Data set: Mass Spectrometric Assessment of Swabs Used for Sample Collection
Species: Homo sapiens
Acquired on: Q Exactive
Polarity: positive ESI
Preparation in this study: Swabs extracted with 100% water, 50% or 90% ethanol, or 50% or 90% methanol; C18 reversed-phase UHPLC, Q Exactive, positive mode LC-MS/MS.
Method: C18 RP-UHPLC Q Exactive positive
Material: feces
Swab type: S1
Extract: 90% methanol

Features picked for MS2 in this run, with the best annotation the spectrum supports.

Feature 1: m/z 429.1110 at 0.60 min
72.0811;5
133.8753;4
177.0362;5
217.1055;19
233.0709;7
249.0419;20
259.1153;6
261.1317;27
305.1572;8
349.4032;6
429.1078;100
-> No confident match or formula.

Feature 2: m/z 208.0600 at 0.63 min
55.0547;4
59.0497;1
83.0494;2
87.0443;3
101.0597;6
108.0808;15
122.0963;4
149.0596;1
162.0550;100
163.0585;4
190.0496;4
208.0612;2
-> Likely formula C10H9NO4 ([M+H]+, ion C10H10NO4+).
Assigned peaks: 108.0808 C7H10N+ (loss of C3O4) | 162.0550 C9H8NO2+ (loss of CH2O2) | 190.0496 C10H8NO3+ (loss of H2O) | 208.0612 C10H10NO4+ precursor

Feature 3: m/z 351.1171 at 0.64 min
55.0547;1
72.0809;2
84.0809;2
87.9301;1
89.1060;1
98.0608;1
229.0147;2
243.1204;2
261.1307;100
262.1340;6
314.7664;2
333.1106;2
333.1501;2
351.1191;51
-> No annotation.

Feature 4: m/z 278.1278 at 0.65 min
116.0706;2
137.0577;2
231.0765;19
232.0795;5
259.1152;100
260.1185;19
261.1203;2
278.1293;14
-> No annotation.

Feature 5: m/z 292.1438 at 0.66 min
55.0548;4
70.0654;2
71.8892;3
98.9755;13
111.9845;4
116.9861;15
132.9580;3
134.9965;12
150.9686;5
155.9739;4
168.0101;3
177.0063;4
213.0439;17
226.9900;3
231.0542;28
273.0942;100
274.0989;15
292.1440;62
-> Unassigned.

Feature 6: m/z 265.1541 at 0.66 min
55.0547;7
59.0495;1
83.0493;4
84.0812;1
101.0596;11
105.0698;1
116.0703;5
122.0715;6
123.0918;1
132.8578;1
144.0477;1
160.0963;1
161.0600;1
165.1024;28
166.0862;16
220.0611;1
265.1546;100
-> Composition C14H21N2O3+; not identified further.
Assigned peaks: 55.0547 C4H7+ | 83.0493 C5H7O+ | 101.0596 C5H9O2+ | 116.0703 C5H10NO2+ | 165.1024 C9H13N2O+ | 166.0862 C9H12NO2+ (loss of C5H9NO) | 265.1546 C14H21N2O3+ precursor

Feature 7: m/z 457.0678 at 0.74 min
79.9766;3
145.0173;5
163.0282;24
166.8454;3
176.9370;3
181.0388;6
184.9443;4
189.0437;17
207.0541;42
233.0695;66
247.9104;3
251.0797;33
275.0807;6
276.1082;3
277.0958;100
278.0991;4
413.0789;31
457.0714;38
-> No confident match or formula.

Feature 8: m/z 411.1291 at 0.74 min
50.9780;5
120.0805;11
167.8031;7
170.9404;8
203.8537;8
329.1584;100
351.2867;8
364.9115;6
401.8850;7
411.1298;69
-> No confident match or formula.
